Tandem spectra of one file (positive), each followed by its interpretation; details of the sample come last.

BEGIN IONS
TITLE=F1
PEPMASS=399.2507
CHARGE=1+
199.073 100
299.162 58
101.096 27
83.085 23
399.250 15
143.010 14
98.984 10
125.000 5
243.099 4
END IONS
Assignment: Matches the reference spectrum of Tri(butoxyethyl)phosphate. Formula C18H39O7P, ion [M+H]+, structure CCCCOCCOP(=O)(OCCOCCCC)OCCOCCCC. Belongs to Organic phosphoric acids and derivatives. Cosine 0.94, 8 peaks. Retention 610 s.
Assigned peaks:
- 399.250 precursor
- 299.162 C12H28O6P+
- 243.099 C8H20O6P+
- 199.073 C6H16O5P+
- 143.010 C2H8O5P+
- 125.000 C2H6O4P+
- 101.096 C6H13O+
- 98.984 H4O4P+
- 83.085 C6H11+

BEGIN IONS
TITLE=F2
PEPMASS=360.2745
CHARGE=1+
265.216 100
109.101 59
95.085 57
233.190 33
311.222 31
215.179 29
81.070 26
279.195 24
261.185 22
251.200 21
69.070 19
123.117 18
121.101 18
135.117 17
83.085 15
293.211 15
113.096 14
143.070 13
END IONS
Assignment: The ion is C19H38NO5+. Estimated probability 0.99. Retention 610 s.
Assigned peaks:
- 311.222 C18H31O4+ (CH7NO lost)
- 293.211 C18H29O3+ (CH9NO2 lost)
- 279.195 C17H27O3+ (C2H11NO2 lost)
- 265.216 C17H29O2+ (C2H9NO3 lost)
- 261.185 C17H25O2+ (C2H13NO3 lost)
- 251.200 C16H27O2+
- 233.190 C16H25O+
- 215.179 C16H23+
- 143.070 C7H11O3+
- 135.117 C10H15+
- 123.117 C9H15+
- 121.101 C9H13+
- 113.096 C7H13O+
- 109.101 C8H13+
- 95.085 C7H11+
- 83.085 C6H11+
- 81.070 C6H9+
- 69.070 C5H9+

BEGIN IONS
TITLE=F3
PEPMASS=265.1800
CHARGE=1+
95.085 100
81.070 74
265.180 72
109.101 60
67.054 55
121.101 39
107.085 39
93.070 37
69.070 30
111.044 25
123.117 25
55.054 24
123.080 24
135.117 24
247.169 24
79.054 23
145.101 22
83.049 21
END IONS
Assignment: The ion is C16H25O3+. Estimated probability 1.00. Retention 612 s.
Assigned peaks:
- 265.180 precursor
- 247.169 C16H23O2+ (H2O lost)
- 145.101 C11H13+
- 135.117 C10H15+
- 123.117 C9H15+
- 123.080 C8H11O+
- 121.101 C9H13+
- 111.044 C6H7O2+
- 109.101 C8H13+
- 107.085 C8H11+
- 95.085 C7H11+
- 93.070 C7H9+
- 83.049 C5H7O+
- 81.070 C6H9+
- 79.054 C6H7+
- 69.070 C5H9+
- 67.054 C5H7+
- 55.054 C4H7+

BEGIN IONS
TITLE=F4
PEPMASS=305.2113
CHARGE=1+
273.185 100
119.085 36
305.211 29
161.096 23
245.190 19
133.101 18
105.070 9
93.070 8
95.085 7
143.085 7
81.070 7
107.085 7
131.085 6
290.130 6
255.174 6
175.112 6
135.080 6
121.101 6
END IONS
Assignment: The ion is C19H29O3+. Estimated probability 1.00. Retention 612 s.
Assigned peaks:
- 305.211 precursor
- 273.185 C18H25O2+ (CH4O lost)
- 255.174 C18H23O+ (CH6O2 lost)
- 245.190 C17H25O+ (C2H4O2 lost)
- 175.112 C12H15O+
- 161.096 C11H13O+
- 143.085 C11H11+
- 135.080 C9H11O+
- 133.101 C10H13+
- 131.085 C10H11+
- 121.101 C9H13+
- 119.085 C9H11+
- 107.085 C8H11+
- 105.070 C8H9+
- 95.085 C7H11+
- 93.070 C7H9+
- 81.070 C6H9+

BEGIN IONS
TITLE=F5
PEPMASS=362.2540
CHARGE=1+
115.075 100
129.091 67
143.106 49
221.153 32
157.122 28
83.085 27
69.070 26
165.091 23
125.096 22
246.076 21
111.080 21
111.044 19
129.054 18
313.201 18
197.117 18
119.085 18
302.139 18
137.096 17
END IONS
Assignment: Likely formula C18H32O6 ([M+NH4]+, ion C18H36NO6+). Likely class: Fatty Acyls. Estimated probability 0.95. Retention 612 s.
Assigned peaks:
- 313.201 C17H29O5+ (CH7NO lost)
- 197.117 C11H17O3+
- 165.091 C10H13O2+
- 157.122 C9H17O2+
- 143.106 C8H15O2+
- 137.096 C9H13O+
- 129.091 C7H13O2+
- 129.054 C6H9O3+
- 125.096 C8H13O+
- 119.085 C9H11+
- 115.075 C6H11O2+
- 111.080 C7H11O+
- 111.044 C6H7O2+
- 83.085 C6H11+
- 69.070 C5H9+

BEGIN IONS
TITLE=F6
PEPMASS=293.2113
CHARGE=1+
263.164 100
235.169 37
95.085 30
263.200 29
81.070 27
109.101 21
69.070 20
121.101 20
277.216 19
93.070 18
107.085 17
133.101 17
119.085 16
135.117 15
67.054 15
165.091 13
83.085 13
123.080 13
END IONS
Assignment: The ion is C18H29O3+. Estimated probability 1.00. Retention 613 s.
Assigned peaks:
- 263.200 C17H27O2+ (CH2O lost)
- 263.164 C16H23O3+ (C2H6 lost)
- 235.169 C15H23O2+ (C3H6O lost)
- 165.091 C10H13O2+
- 135.117 C10H15+
- 133.101 C10H13+
- 123.080 C8H11O+
- 121.101 C9H13+
- 119.085 C9H11+
- 109.101 C8H13+
- 107.085 C8H11+
- 95.085 C7H11+
- 93.070 C7H9+
- 83.085 C6H11+
- 81.070 C6H9+
- 69.070 C5H9+
- 67.054 C5H7+

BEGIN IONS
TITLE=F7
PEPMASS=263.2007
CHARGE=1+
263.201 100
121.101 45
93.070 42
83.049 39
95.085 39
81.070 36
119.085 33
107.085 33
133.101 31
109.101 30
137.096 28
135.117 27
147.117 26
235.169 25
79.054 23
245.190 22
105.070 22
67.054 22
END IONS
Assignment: The ion is C17H27O2+. Estimated probability 1.00. Co-elutes with F6, which gives this ion as a fragment: possibly formed in the source. Retention 613 s.
Assigned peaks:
- 263.201 precursor
- 245.190 C17H25O+ (H2O lost)
- 235.169 C15H23O2+ (C2H4 lost)
- 147.117 C11H15+
- 137.096 C9H13O+
- 135.117 C10H15+
- 133.101 C10H13+
- 121.101 C9H13+
- 119.085 C9H11+
- 109.101 C8H13+
- 107.085 C8H11+
- 105.070 C8H9+
- 95.085 C7H11+
- 93.070 C7H9+
- 83.049 C5H7O+
- 81.070 C6H9+
- 79.054 C6H7+
- 67.054 C5H7+

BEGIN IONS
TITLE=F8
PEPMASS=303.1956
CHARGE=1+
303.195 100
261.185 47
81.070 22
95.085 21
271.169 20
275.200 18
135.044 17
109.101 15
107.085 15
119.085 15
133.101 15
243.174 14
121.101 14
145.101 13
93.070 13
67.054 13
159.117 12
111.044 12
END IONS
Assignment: The ion is C19H27O3+. Estimated probability 1.00. Retention 614 s.
Assigned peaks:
- 303.195 precursor
- 275.200 C18H27O2+ (CO lost)
- 271.169 C18H23O2+ (CH4O lost)
- 261.185 C17H25O2+ (C2H2O lost)
- 243.174 C17H23O+ (C2H4O2 lost)
- 159.117 C12H15+
- 145.101 C11H13+
- 135.044 C8H7O2+
- 133.101 C10H13+
- 121.101 C9H13+
- 119.085 C9H11+
- 111.044 C6H7O2+
- 109.101 C8H13+
- 107.085 C8H11+
- 95.085 C7H11+
- 93.070 C7H9+
- 81.070 C6H9+
- 67.054 C5H7+

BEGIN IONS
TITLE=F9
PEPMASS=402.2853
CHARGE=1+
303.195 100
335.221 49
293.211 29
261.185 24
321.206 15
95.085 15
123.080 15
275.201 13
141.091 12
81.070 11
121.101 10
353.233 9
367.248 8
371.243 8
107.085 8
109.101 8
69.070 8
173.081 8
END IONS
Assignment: Likely formula C21H36O6 ([M+NH4]+, ion C21H40NO6+). Estimated probability 0.95. Retention 614 s.
Assigned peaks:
- 371.243 C20H35O6+ (CH5N lost)
- 367.248 C21H35O5+ (H2O + NH3 lost)
- 335.221 C20H31O4+ (CH9NO2 lost)
- 321.206 C19H29O4+ (C2H11NO2 lost)
- 303.195 C19H27O3+ (C2H13NO3 lost)
- 293.211 C18H29O3+
- 275.201 C18H27O2+
- 173.081 C8H13O4+
- 141.091 C8H13O2+
- 123.080 C8H11O+
- 121.101 C9H13+
- 109.101 C8H13+
- 107.085 C8H11+
- 95.085 C7H11+
- 81.070 C6H9+
- 69.070 C5H9+

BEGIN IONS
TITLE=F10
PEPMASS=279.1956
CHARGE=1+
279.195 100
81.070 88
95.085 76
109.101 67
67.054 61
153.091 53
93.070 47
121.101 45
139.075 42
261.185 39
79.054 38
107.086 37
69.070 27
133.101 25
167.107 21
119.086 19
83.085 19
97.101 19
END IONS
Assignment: The ion is C17H27O3+. Estimated probability 1.00. Retention 615 s.
Assigned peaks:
- 279.195 precursor
- 261.185 C17H25O2+ (H2O lost)
- 167.107 C10H15O2+
- 153.091 C9H13O2+
- 139.075 C8H11O2+
- 133.101 C10H13+
- 121.101 C9H13+
- 119.086 C9H11+
- 109.101 C8H13+
- 107.086 C8H11+
- 97.101 C7H13+
- 95.085 C7H11+
- 93.070 C7H9+
- 83.085 C6H11+
- 81.070 C6H9+
- 79.054 C6H7+
- 69.070 C5H9+
- 67.054 C5H7+

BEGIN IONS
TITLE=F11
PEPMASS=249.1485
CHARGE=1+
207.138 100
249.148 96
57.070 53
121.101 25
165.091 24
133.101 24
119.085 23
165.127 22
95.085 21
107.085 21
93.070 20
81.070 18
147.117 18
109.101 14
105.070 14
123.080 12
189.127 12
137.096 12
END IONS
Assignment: The ion is C15H21O3+. Estimated probability 1.00. Retention 616 s.
Assigned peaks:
- 249.148 precursor
- 207.138 C13H19O2+ (C2H2O lost)
- 189.127 C13H17O+ (C2H4O2 lost)
- 165.127 C11H17O+ (C4H4O2 lost)
- 165.091 C10H13O2+ (C5H8O lost)
- 147.117 C11H15+
- 137.096 C9H13O+
- 133.101 C10H13+
- 123.080 C8H11O+
- 121.101 C9H13+
- 119.085 C9H11+
- 109.101 C8H13+
- 107.085 C8H11+
- 105.070 C8H9+
- 95.085 C7H11+
- 93.070 C7H9+
- 81.070 C6H9+
- 57.070 C4H9+

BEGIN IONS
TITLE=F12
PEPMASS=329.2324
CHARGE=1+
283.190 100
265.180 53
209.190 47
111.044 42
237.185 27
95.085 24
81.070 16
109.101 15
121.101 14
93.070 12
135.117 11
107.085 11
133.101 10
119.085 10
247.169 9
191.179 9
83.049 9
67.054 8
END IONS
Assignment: Likely formula C18H32O5 ([M+H]+, ion C18H33O5+). Estimated probability 0.87. Retention 617 s.
Assigned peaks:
- 283.190 C16H27O4+ (C2H6O lost)
- 265.180 C16H25O3+ (C2H8O2 lost)
- 247.169 C16H23O2+ (C2H10O3 lost)
- 237.185 C15H25O2+ (C3H8O3 lost)
- 209.190 C14H25O+
- 191.179 C14H23+
- 135.117 C10H15+
- 133.101 C10H13+
- 121.101 C9H13+
- 119.085 C9H11+
- 111.044 C6H7O2+
- 109.101 C8H13+
- 107.085 C8H11+
- 95.085 C7H11+
- 93.070 C7H9+
- 83.049 C5H7O+
- 81.070 C6H9+
- 67.054 C5H7+

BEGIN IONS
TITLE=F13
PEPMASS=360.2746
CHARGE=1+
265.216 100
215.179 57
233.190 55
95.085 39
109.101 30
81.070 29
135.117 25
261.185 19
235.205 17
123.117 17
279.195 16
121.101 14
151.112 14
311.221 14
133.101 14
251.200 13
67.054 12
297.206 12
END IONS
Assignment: The ion is C19H38NO5+. Estimated probability 0.99. Retention 617 s.
Assigned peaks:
- 311.221 C18H31O4+ (CH7NO lost)
- 297.206 C17H29O4+ (C2H9NO lost)
- 279.195 C17H27O3+ (C2H11NO2 lost)
- 265.216 C17H29O2+ (C2H9NO3 lost)
- 261.185 C17H25O2+ (C2H13NO3 lost)
- 251.200 C16H27O2+
- 235.205 C16H27O+
- 233.190 C16H25O+
- 215.179 C16H23+
- 151.112 C10H15O+
- 135.117 C10H15+
- 133.101 C10H13+
- 123.117 C9H15+
- 121.101 C9H13+
- 109.101 C8H13+
- 95.085 C7H11+
- 81.070 C6H9+
- 67.054 C5H7+

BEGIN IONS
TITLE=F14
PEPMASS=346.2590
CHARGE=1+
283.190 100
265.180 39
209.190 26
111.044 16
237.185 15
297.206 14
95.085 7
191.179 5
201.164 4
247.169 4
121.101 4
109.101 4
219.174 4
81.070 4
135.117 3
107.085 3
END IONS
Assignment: Likely formula C18H32O5 ([M+NH4]+, ion C18H36NO5+). Estimated probability 0.99. Retention 618 s.
Assigned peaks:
- 297.206 C17H29O4+ (CH7NO lost)
- 283.190 C16H27O4+ (C2H9NO lost)
- 265.180 C16H25O3+ (C2H11NO2 lost)
- 247.169 C16H23O2+ (C2H13NO3 lost)
- 237.185 C15H25O2+
- 209.190 C14H25O+
- 201.164 C15H21+
- 111.044 C6H7O2+
- 95.085 C7H11+

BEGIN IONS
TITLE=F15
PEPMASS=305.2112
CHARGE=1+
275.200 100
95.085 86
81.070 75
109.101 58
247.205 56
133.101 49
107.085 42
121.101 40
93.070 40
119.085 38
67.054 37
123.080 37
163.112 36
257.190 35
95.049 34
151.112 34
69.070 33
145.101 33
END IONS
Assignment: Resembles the [M+H-2H2O]+ spectrum of FA 18:2;O3 (m/z 293.2111); the precursor differs by +C. That gives C19H29O3+. The scaffold is a hypothesis. Retention 618 s.
Assigned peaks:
- 275.200 C18H27O2+ (CH2O lost)
- 257.190 C18H25O+ (CH4O2 lost)
- 247.205 C17H27O+ (C2H2O2 lost)
- 163.112 C11H15O+
- 151.112 C10H15O+
- 145.101 C11H13+
- 133.101 C10H13+
- 123.080 C8H11O+
- 121.101 C9H13+
- 119.085 C9H11+
- 109.101 C8H13+
- 107.085 C8H11+
- 95.085 C7H11+
- 95.049 C6H7O+
- 93.070 C7H9+
- 81.070 C6H9+
- 69.070 C5H9+
- 67.054 C5H7+

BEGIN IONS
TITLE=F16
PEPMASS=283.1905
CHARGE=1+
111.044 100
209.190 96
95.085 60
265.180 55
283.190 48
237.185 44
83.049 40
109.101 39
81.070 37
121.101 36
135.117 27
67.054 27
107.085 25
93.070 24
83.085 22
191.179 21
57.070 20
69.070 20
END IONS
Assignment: The ion is C16H27O4+. Estimated probability 1.00. Retention 618 s.
Assigned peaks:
- 283.190 precursor
- 265.180 C16H25O3+ (H2O lost)
- 237.185 C15H25O2+ (CH2O2 lost)
- 209.190 C14H25O+ (C2H2O3 lost)
- 191.179 C14H23+ (C2H4O4 lost)
- 135.117 C10H15+
- 121.101 C9H13+
- 111.044 C6H7O2+
- 109.101 C8H13+
- 107.085 C8H11+
- 95.085 C7H11+
- 93.070 C7H9+
- 83.085 C6H11+
- 83.049 C5H7O+
- 81.070 C6H9+
- 69.070 C5H9+
- 67.054 C5H7+
- 57.070 C4H9+

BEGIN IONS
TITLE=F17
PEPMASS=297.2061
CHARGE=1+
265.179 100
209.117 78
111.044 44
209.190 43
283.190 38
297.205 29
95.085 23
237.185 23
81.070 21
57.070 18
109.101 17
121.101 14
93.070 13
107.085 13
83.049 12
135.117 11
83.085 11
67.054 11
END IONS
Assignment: Likely formula C17H28O4 ([M+H]+, ion C17H29O4+). Estimated probability 0.85. Retention 618 s.
Assigned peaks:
- 297.205 precursor
- 283.190 C16H27O4+ (CH2 lost)
- 265.179 C16H25O3+ (CH4O lost)
- 237.185 C15H25O2+ (C2H4O2 lost)
- 209.190 C14H25O+ (C3H4O3 lost)
- 209.117 C12H17O3+ (C5H12O lost)
- 135.117 C10H15+
- 121.101 C9H13+
- 111.044 C6H7O2+
- 109.101 C8H13+
- 107.085 C8H11+
- 95.085 C7H11+
- 93.070 C7H9+
- 83.085 C6H11+
- 83.049 C5H7O+
- 81.070 C6H9+
- 67.054 C5H7+
- 57.070 C4H9+

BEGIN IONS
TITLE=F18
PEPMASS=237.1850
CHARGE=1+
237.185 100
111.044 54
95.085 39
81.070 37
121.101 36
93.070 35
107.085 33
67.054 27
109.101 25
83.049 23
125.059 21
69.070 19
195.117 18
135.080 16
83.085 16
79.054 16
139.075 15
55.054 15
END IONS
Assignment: The ion is C15H25O2+. Estimated probability 1.00. Retention 619 s.
Assigned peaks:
- 237.185 precursor
- 139.075 C8H11O2+ (C7H14 lost)
- 135.080 C9H11O+
- 125.059 C7H9O2+
- 121.101 C9H13+
- 111.044 C6H7O2+
- 109.101 C8H13+
- 107.085 C8H11+
- 95.085 C7H11+
- 93.070 C7H9+
- 83.085 C6H11+
- 83.049 C5H7O+
- 81.070 C6H9+
- 79.054 C6H7+
- 69.070 C5H9+
- 67.054 C5H7+
- 55.054 C4H7+

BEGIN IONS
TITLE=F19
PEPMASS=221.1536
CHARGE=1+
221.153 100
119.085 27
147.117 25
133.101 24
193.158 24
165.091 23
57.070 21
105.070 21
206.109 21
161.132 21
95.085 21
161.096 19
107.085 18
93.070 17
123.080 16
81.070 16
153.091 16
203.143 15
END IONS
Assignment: The ion is C14H21O2+. Estimated probability 1.00. Retention 620 s.
Assigned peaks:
- 221.153 precursor
- 203.143 C14H19O+ (H2O lost)
- 193.158 C13H21O+ (CO lost)
- 165.091 C10H13O2+ (C4H8 lost)
- 161.132 C12H17+ (C2H4O2 lost)
- 161.096 C11H13O+ (C3H8O lost)
- 153.091 C9H13O2+ (C5H8 lost)
- 147.117 C11H15+ (C3H6O2 lost)
- 133.101 C10H13+ (C4H8O2 lost)
- 123.080 C8H11O+ (C6H10O lost)
- 119.085 C9H11+
- 107.085 C8H11+
- 105.070 C8H9+
- 95.085 C7H11+
- 93.070 C7H9+
- 81.070 C6H9+
- 57.070 C4H9+

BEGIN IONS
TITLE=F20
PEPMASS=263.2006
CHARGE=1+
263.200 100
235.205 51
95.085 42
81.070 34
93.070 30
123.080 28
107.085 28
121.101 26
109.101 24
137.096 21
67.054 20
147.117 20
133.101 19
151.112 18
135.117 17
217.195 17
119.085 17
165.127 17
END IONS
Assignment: The ion is C17H27O2+. Estimated probability 1.00. Retention 622 s.
Assigned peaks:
- 263.200 precursor
- 235.205 C16H27O+ (CO lost)
- 217.195 C16H25+ (CH2O2 lost)
- 165.127 C11H17O+ (C6H10O lost)
- 151.112 C10H15O+
- 147.117 C11H15+
- 137.096 C9H13O+
- 135.117 C10H15+
- 133.101 C10H13+
- 123.080 C8H11O+
- 121.101 C9H13+
- 119.085 C9H11+
- 109.101 C8H13+
- 107.085 C8H11+
- 95.085 C7H11+
- 93.070 C7H9+
- 81.070 C6H9+
- 67.054 C5H7+

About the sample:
Acquired on: Orbitrap Fusion Lumos
This injection: method: positive mode, MS2, Orbitrap Fusion Lumos; material: algal extract mixed with marine dissolved organic matter
Data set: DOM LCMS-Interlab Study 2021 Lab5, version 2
